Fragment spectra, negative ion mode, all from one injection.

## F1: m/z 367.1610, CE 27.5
{"mzs": [55.0188,59.0138,71.0139,73.0295,83.0140,85.0296,89.0246,99.0089,101.0245,113.0246,159.0298,161.0457,235.1188,236.1220], "intensities": [7.90,49.80,49.61,23.80,14.40,30.59,5.20,8.00,61.72,22.09,4.60,17.20,100.00,6.10], "assignment": ["C3H3O-","C2H3O2-","C3H3O2-","C3H5O2-","C4H3O2-","C4H5O2-","C3H5O3-","C4H3O3-","C4H5O3-","C5H5O3-","C6H7O5-","C6H9O5-","C10H19O6-",""]}
Call: Composition C15H27O10-; not identified further.

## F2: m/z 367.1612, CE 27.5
{"mzs": [55.0188,59.0138,69.0367,71.0139,73.0295,83.0139,85.0296,99.0088,101.0245,113.0246,161.0457,235.1188,236.1230,367.1622], "intensities": [3.80,26.90,3.70,24.90,13.79,7.50,15.00,4.30,35.40,13.00,14.79,100.00,4.50,7.20], "assignment": ["","C2H3O2-","","C3H3O2-","C3H5O2-","C4H3O2-","C4H5O2-","C4H3O3-","C4H5O3-","C5H5O3-","C6H9O5-","C10H19O6-","","C15H27O10- (precursor)"]}
Call: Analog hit: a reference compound | CCCOC1OC(CO)C(O)C(O)C1OC1OCC(O)C(O)C1O | [M-H]- | delta +14.0157 | +CH2. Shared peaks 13, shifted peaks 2. So [M-H]- of C15H28O10. Most simply one more CH2 (methylated form or homolog), position undetermined.

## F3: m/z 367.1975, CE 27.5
{"mzs": [57.0345,59.0139,71.0139,73.0297,83.0140,85.0296,101.0245,129.0194,134.0375,147.0307,161.0455,173.0088,193.0503,307.1765], "intensities": [3.20,100.00,8.90,2.60,3.20,26.61,7.70,6.20,7.40,4.90,7.90,5.20,3.60,10.00], "assignment": ["C3H5O-","C2H3O2-","C3H3O2-","C3H5O2-","C4H3O2-","C4H5O2-","C4H5O3-","","","","C6H9O5-","","","C14H27O7-"]}
Call: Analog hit: 2-(hydroxymethyl)-6-(3-hydroxy-6-methylheptoxy)oxane-3,4,5-triol | CC(C)CCC(O)CCOC1OC(CO)C(O)C(O)C1O | [M+HCOO]- | delta +14.0157 | +CH2. (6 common, 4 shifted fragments) That gives C15H30O7 ([M+HCOO]-). Suggests one more CH2 (methylated form or homolog). The link is tentative. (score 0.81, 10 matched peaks).

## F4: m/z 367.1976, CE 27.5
{"mzs": [57.0345,59.0139,71.0138,85.0296,101.0244,105.0196,111.0090,113.0244,129.0195,134.0371,161.0462,193.0508,307.1771,310.1426], "intensities": [2.70,100.00,5.30,18.20,4.60,2.90,4.00,4.20,2.50,4.50,3.20,3.50,6.00,2.10], "assignment": ["C3H5O-","C2H3O2-","C3H3O2-","C4H5O2-","C4H5O3-","","","C5H5O3-","","","C6H9O5-","","C14H27O7-",""]}
Call: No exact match. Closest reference: 2-(hydroxymethyl)-6-(3-hydroxy-6-methylheptoxy)oxane-3,4,5-triol, CC(C)CCC(O)CCOC1OC(CO)C(O)C(O)C1O ([M+HCOO]- 353.1817), shifted by +14.0157 (+CH2). 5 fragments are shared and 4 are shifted. Likely C15H30O7, observed as [M+HCOO]-. Suggests one more CH2 (methylated form or homolog). The scaffold is a hypothesis. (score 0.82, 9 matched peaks).

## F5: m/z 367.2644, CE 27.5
{"mzs": [133.0661,149.0973,150.1006,205.1599,206.1632,295.1704,328.1675,367.2643], "intensities": [8.00,76.12,3.90,45.09,3.70,3.20,2.40,100.00], "assignment": ["C9H9O-","C10H13O-","","C14H21O-","","C20H23O2-","","C25H35O2- (precursor)"]}
Call: Ion C25H35O2-, likely [M-H]- of C25H36O2; structure open. Likely class: Benzene and substituted derivatives.
Possible structures for C25H36O2 [M-H]- (probability): CC(C)(C)CC(C)(C)c1ccc(O)c(Cc2cc(C(C)(C)C)ccc2O)c1 (in silico), p=0.18 | CC(C)(C)c1cc(Cc2cccc(C(C)(C)C)c2O)c(O)c(C(C)(C)C)c1, p=0.04 | CC(C)(C)c1ccc(O)c(Cc2cc(C(C)(C)C)cc(C(C)(C)C)c2O)c1 (in silico), p=0.03 | not listed, p=0.75

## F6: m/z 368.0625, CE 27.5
{"mzs": [61.9883,67.0190,85.0296,87.0087,93.0347,111.0450,133.0297,173.0456,177.0194,191.0562,195.0307,215.0563,351.0720], "intensities": [100.00,2.00,6.10,4.20,15.20,2.90,15.20,14.29,2.80,20.50,3.30,2.30,3.60], "assignment": ["","","C4H5O2-","C3H3O3-","C6H5O-","","C8H5O2-","C7H9O5-","","","","",""]}
Call: Formula only (level 4): ion C15H14NO10-; adduct uncertain.

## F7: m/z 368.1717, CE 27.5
{"mzs": [59.0138,71.0139,85.0296,101.0246,113.0246,128.1082,130.0875,135.0455,165.0560,172.0981,179.0353,324.1817,350.1617,368.1716], "intensities": [8.60,6.70,4.10,4.20,4.90,7.80,100.00,4.60,5.00,8.50,4.40,13.79,4.10,27.29], "assignment": ["C2H3O2-","C3H3O2-","C4H5O2-","C4H5O3-","C5H5O3-","C7H14NO-","C6H12NO2-","C8H7O2-","C9H9O3-","C8H14NO3-","C9H7O4-","C17H26NO5-","C18H24NO6-","C18H26NO7- (precursor)"]}
Call: Ion C18H26NO7-, likely [M-H]- of C18H27NO7; structure open.

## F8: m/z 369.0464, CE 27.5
{"mzs": [57.0345,59.0138,85.0296,117.0046,123.0453,129.0197,130.0875,131.0203,133.0297,147.0300,177.0195,191.0198,257.0365,273.0319], "intensities": [10.70,10.50,100.00,9.00,5.60,7.00,7.30,12.40,18.20,13.70,6.00,27.39,7.30,8.50], "assignment": ["C3H5O-","C2H3O2-","C4H5O2-","","C7H7O2-","C5H5O4-","","","C8H5O2-","C5H7O5-","C9H5O4-","C6H7O7-","",""]}
Call: Ion C15H13O11-, likely [M-H]- of C15H14O11; structure open.

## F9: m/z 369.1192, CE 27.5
{"mzs": [59.0138,71.0139,73.0295,83.0140,85.0296,89.0245,101.0245,113.0247,121.0660,135.0452,147.0454,161.0456,165.0558,369.1191], "intensities": [84.18,30.49,100.00,20.70,11.50,7.50,53.91,6.80,4.70,6.10,4.70,6.60,28.10,24.90], "assignment": ["C2H3O2-","C3H3O2-","C3H5O2-","C4H3O2-","C4H5O2-","C3H5O3-","C4H5O3-","C5H5O3-","C8H9O-","C8H7O2-","C9H7O2-","C6H9O5-","C9H9O3-","C17H21O9- (precursor)"]}
Call: Ion C17H21O9-, likely [M-H]- of C17H22O9; structure open.

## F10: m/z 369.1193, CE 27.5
{"mzs": [59.0138,71.0139,73.0296,85.0296,101.0245,113.0246,122.0375,130.0875,135.0454,164.0480,165.0558,166.0591,309.0981,369.1187], "intensities": [24.69,10.90,7.70,7.70,10.80,12.10,30.10,8.90,6.20,100.00,97.80,4.50,6.80,7.70], "assignment": ["C2H3O2-","C3H3O2-","C3H5O2-","C4H5O2-","C4H5O3-","C5H5O3-","C7H6O2-•","","C8H7O2-","C9H8O3-•","C9H9O3-","","C15H17O7-","C17H21O9- (precursor)"]}
Call: Ion C17H21O9-, likely [M-H]- of C17H22O9; structure open.

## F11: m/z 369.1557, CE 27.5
{"mzs": [59.0139,69.0545,69.0585,71.0139,73.0296,81.0710,83.0141,85.0295,101.0244,113.0248,121.1022,163.1133,165.0922,207.1032], "intensities": [100.00,23.21,9.50,31.69,73.78,9.00,19.20,22.71,28.91,14.40,32.91,19.10,84.52,10.20], "assignment": ["C2H3O2-","","","C3H3O2-","C3H5O2-","C6H9-","C4H3O2-","C4H5O2-","C4H5O3-","C5H5O3-","C9H13-","C11H15O-","C10H13O2-","C12H15O3-"]}
Call: Ion C18H25O8-, likely [M-H]- of C18H26O8; structure open.

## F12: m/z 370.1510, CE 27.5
{"mzs": [59.0138,71.0137,84.0092,85.0296,89.0245,101.0247,113.0248,119.0347,121.1027,165.0917], "intensities": [100.00,29.39,12.81,14.20,34.40,15.50,18.80,14.40,47.71,27.29], "assignment": ["C2H3O2-","C3H3O2-","C3H2NO2-","C4H5O2-","C3H5O3-","C4H5O3-","C5H5O3-","C4H7O4-","C9H13-","C10H13O2-"]}
Call: Composition C17H24NO8-; not identified further.

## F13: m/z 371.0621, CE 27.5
{"mzs": [55.0189,57.0345,59.0138,71.0138,83.0140,85.0296,86.0329,111.0089,121.0296,129.0195,153.0559,173.0093,191.0199,197.0455], "intensities": [3.70,19.90,3.50,2.70,2.10,100.00,2.60,4.50,11.80,39.11,7.10,6.30,4.70,11.80], "assignment": ["","C3H5O-","","","","C4H5O2-","","C5H3O3-","C7H5O2-","C5H5O4-","C8H9O3-","C6H5O6-","C6H7O7-","C9H9O5-"]}
Call: Ion C15H15O11-, likely [M-H]- of C15H16O11; structure open.

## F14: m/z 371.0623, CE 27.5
{"mzs": [55.0188,57.0345,83.0136,83.0505,85.0296,86.0331,111.0090,121.0297,129.0196,153.0558,173.0092,191.0204,197.0455,209.0305], "intensities": [2.80,22.90,2.00,2.50,100.00,2.40,2.70,17.30,39.70,9.10,5.80,3.90,17.60,4.90], "assignment": ["","C3H5O-","","","C4H5O2-","","","C7H5O2-","C5H5O4-","C8H9O3-","C6H5O6-","","C9H9O5-","C6H9O8-"]}
Call: Ion C15H15O11-, likely [M-H]- of C15H16O11; structure open.

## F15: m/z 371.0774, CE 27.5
{"mzs": [109.0296,145.0296,146.0376,158.0375,159.0453,173.0244,190.0273,205.0506,206.0542,217.0506,229.0145,267.0665,295.0612,327.0876], "intensities": [17.80,36.01,32.40,5.90,5.10,13.31,15.30,100.00,6.80,14.10,6.80,6.60,8.90,19.90], "assignment": ["C6H5O2-","C9H5O2-","C9H6O2-•","","C10H7O2-","","C10H6O4-•","C11H9O4-","","C12H9O4-","","C16H11O4-","C17H11O5-","C18H15O6-"]}
Call: Ion C19H15O8-, likely [M-H]- of C19H16O8; structure open.
Possible structures for C19H16O8 [M-H]- (probability): COC(=O)C1OC(=O)C(=Cc2ccc(O)c(O)c2)C1c1ccc(O)c(O)c1, p=0.07 | COC(=O)C1C(=Cc2ccc(O)c(O)c2)C(=O)OC1c1ccc(O)c(O)c1 (in silico), p=0.07 | not listed, p=0.86

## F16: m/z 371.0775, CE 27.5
{"mzs": [59.0138,85.0295,109.0296,145.0296,146.0376,159.0453,173.0244,190.0272,205.0506,217.0506,229.0142,267.0663,295.0613,327.0877], "intensities": [5.30,5.30,18.90,32.10,32.59,5.40,13.79,15.20,100.00,14.79,6.00,7.30,9.60,19.40], "assignment": ["C2H3O2-","C4H5O2-","C6H5O2-","C9H5O2-","C9H6O2-•","C10H7O2-","","C10H6O4-•","C11H9O4-","C12H9O4-","","C16H11O4-","C17H11O5-","C18H15O6-"]}
Call: Ion C19H15O8-, likely [M-H]- of C19H16O8; structure open.
Possible structures for C19H16O8 [M-H]- (probability): COC(=O)C1OC(=O)C(=Cc2ccc(O)c(O)c2)C1c1ccc(O)c(O)c1, p=0.07 | COC(=O)C1C(=Cc2ccc(O)c(O)c2)C(=O)OC1c1ccc(O)c(O)c1 (in silico), p=0.07 | not listed, p=0.86

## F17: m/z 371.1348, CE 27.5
{"mzs": [55.0188,69.0346,70.0379,72.9930,79.0190,97.0296,99.0089,141.0195,185.0093,185.1185,371.1350], "intensities": [4.60,100.00,3.00,2.00,4.20,18.70,25.71,9.20,47.61,2.10,9.70], "assignment": ["C3H3O-","C4H5O-","","","C5H3O-","C5H5O2-","C4H3O3-","C6H5O4-","C7H5O6-","","C17H23O9- (precursor)"]}
Call: Composition C17H23O9-; not identified further.

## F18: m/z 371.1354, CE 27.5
{"mzs": [59.0138,71.0139,73.0295,85.0295,89.0247,101.0246,107.0505,149.0610,371.1376], "intensities": [100.00,2.90,3.50,3.80,2.10,3.10,2.40,17.50,3.80], "assignment": ["C2H3O2-","","","","","","","C9H9O2-","C17H23O9- (precursor)"]}
Call: Composition C17H23O9-; not identified further.

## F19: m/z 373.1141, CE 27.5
{"mzs": [59.0138,69.0347,71.0139,85.0296,89.0245,101.0244,113.0246,119.0352,121.0661,123.0454,149.0609,167.0715,211.0613,373.1147], "intensities": [100.00,16.20,57.42,29.59,55.91,24.00,18.99,17.90,16.80,75.39,48.29,85.99,88.48,44.31], "assignment": ["C2H3O2-","C4H5O-","C3H3O2-","C4H5O2-","C3H5O3-","C4H5O3-","C5H5O3-","C4H7O4-","C8H9O-","C7H7O2-","C9H9O2-","C9H11O3-","C10H11O5-","C16H21O10- (precursor)"]}
Call: Ion C16H21O10-, likely [M-H]- of C16H22O10; structure open.
Possible structures for C16H22O10 [M-H]- (probability): Geniposidic acid, O=C(O)C1=COC(OC2OC(CO)C(O)C(O)C2O)C2C(CO)=CCC12, p=0.10 | not listed, p=0.90

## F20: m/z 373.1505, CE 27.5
{"mzs": [59.0138,71.0139,85.0297,113.0248,149.0974,167.1079,193.0873,211.0977,212.1012,253.1084], "intensities": [9.30,2.20,2.00,2.00,7.40,15.41,2.90,100.00,7.00,2.40], "assignment": ["C2H3O2-","C3H3O2-","C4H5O2-","","","C10H15O2-","","C11H15O4-","",""]}
Call: Level 3: related to the [M-H]- ion of 2-(hydroxymethyl)-6-(3-hydroxy-5-methylphenoxy)oxane-3,4,5-triol, Cc1cc(O)cc(OC2OC(CO)C(O)C(O)C2O)c1, with +C4H8O2 (+88.0524 Da). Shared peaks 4, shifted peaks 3. Ion C17H25O9-, neutral C17H26O9. The formula is firmer than the structure. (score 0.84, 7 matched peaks).

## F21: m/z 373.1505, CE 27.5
{"mzs": [59.0138,71.0139,73.0295,83.0140,85.0296,89.0245,101.0245,113.0245,151.0766,161.0455,179.0352,287.1503,331.1396,373.1511], "intensities": [100.00,28.71,73.49,17.90,8.90,9.60,42.31,8.20,16.00,7.30,2.70,8.20,10.30,39.79], "assignment": ["C2H3O2-","C3H3O2-","C3H5O2-","C4H3O2-","C4H5O2-","C3H5O3-","C4H5O3-","C5H5O3-","C9H11O2-","C6H9O5-","","C14H23O6-","C15H23O8-","C17H25O9- (precursor)"]}
Call: Ion C17H25O9-, likely [M-H]- of C17H26O9; structure open.

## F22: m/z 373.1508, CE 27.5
{"mzs": [55.0189,59.0138,71.0138,72.9931,73.0295,83.0139,99.0089,101.0245,127.0039,145.0144,163.0250,165.1286,183.1390,227.1286], "intensities": [6.20,17.40,12.90,9.00,100.00,20.40,8.70,94.09,11.30,62.50,3.90,7.70,25.71,16.30], "assignment": ["C3H3O-","C2H3O2-","C3H3O2-","C2HO3-","C3H5O2-","C4H3O2-","C4H3O3-","C4H5O3-","C5H3O4-","C5H5O5-","","C11H17O-","C11H19O2-","C12H19O4-"]}
Call: Ion C17H25O9-, likely [M-H]- of C17H26O9; structure open.

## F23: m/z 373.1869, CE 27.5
{"mzs": [59.0138,71.0139,73.0295,85.0297,89.0246,101.0246,113.0246,119.0350,161.0458,331.1768], "intensities": [100.00,5.50,6.80,2.50,4.10,4.20,2.20,3.00,4.60,7.70], "assignment": ["C2H3O2-","C3H3O2-","C3H5O2-","","C3H5O3-","C4H5O3-","","","C6H9O5-","C16H27O7-"]}
Call: Ion C18H29O8-, likely [M-H]- of C18H30O8; structure open.

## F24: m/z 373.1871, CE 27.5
{"mzs": [59.0138,71.0139,85.0297,108.0220,269.0814,313.1082,343.1186], "intensities": [100.00,4.80,3.60,2.00,3.30,5.00,8.40], "assignment": ["C2H3O2-","C3H3O2-","","","","",""]}
Call: Ion C18H29O8-, likely [M-H]- of C18H30O8; structure open.

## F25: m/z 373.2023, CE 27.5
{"mzs": [59.0138,257.1550,331.1912,344.1633,373.2023], "intensities": [100.00,3.70,3.10,6.90,18.01], "assignment": ["C2H3O2-","","","","C22H29O5- (precursor)"]}
Call: Ion C22H29O5-, likely [M-H]- of C22H30O5; structure open.

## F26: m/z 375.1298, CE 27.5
{"mzs": [55.0188,57.0345,59.0138,71.0141,75.0087,83.0139,85.0296,111.0088,129.0195,147.0300,183.1026,191.0199,375.1298], "intensities": [2.50,13.70,7.40,3.00,2.10,2.30,100.00,4.50,8.60,13.20,2.50,20.50,4.30], "assignment": ["","C3H5O-","C2H3O2-","","","","C4H5O2-","C5H3O3-","C5H5O4-","C5H7O5-","","C6H7O7-","C16H23O10- (precursor)"]}
Call: Ion C16H23O10-, likely [M-H]- of C16H24O10; structure open.

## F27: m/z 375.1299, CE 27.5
{"mzs": [55.0188,57.0345,59.0139,71.0139,75.0088,83.0138,85.0296,111.0089,129.0196,147.0300,173.0093,183.1030,191.0199,375.1291], "intensities": [3.60,13.10,7.50,3.80,2.60,3.00,100.00,4.00,9.50,12.90,2.60,2.20,25.49,2.60], "assignment": ["","C3H5O-","C2H3O2-","","","","C4H5O2-","C5H3O3-","C5H5O4-","C5H7O5-","","","C6H7O7-","C16H23O10- (precursor)"]}
Call: Ion C16H23O10-, likely [M-H]- of C16H24O10; structure open.

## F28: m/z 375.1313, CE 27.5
{"mzs": [59.0139,85.0296,184.0881,198.0674,212.0831,213.0865,240.0657,241.0733,255.0891,256.0923,375.1288], "intensities": [4.00,3.80,3.10,3.60,23.71,2.20,3.30,12.10,100.00,8.00,5.20], "assignment": ["C2H3O2-","","C11H10N3-","C11H8N3O-","C12H10N3O-","","","C12H9N4O2-","C13H11N4O2-","","C17H19N4O6- (precursor)"]}
Call: [M-H]- of Riboflavin (C17H20N4O6); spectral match. Cc1cc2nc3c(=O)[nH]c(=O)nc-3n(CC(O)C(O)C(O)CO)c2cc1C. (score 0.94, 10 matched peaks).

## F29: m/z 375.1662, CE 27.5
{"mzs": [59.0138,71.0139,85.0296,101.0246,133.0297,135.0454,150.0324,161.0246,171.1029,179.0351,191.0199,315.1450,333.1555,375.1667], "intensities": [69.82,34.30,100.00,17.20,15.30,41.21,86.62,24.50,21.00,51.71,21.90,22.00,45.29,68.21], "assignment": ["C2H3O2-","C3H3O2-","C4H5O2-","C4H5O3-","C8H5O2-","C8H7O2-","C8H6O3-•","C9H5O3-","C9H15O3-","C9H7O4-","C6H7O7-","C15H23O7-","C15H25O8-","C17H27O9- (precursor)"]}
Call: Composition C17H27O9-; not identified further.

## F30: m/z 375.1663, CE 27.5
{"mzs": [59.0139,71.0139,73.0295,85.0295,87.0089,89.0244,101.0245,113.0247,125.0974,171.1028,315.1451,333.1558,334.1592,375.1663], "intensities": [61.38,19.30,6.80,8.70,4.50,4.20,11.70,5.70,9.90,52.20,19.20,98.49,8.40,100.00], "assignment": ["C2H3O2-","C3H3O2-","C3H5O2-","C4H5O2-","C3H3O3-","C3H5O3-","C4H5O3-","C5H5O3-","C8H13O-","C9H15O3-","C15H23O7-","C15H25O8-","","C17H27O9- (precursor)"]}
Call: Composition C17H27O9-; not identified further.

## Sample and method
Study organism: Leonurus japonicus
MS platform: Q Exactive
Title: Reference metabolome of Leonurus japonicus, several tissues, redundant spectra removed
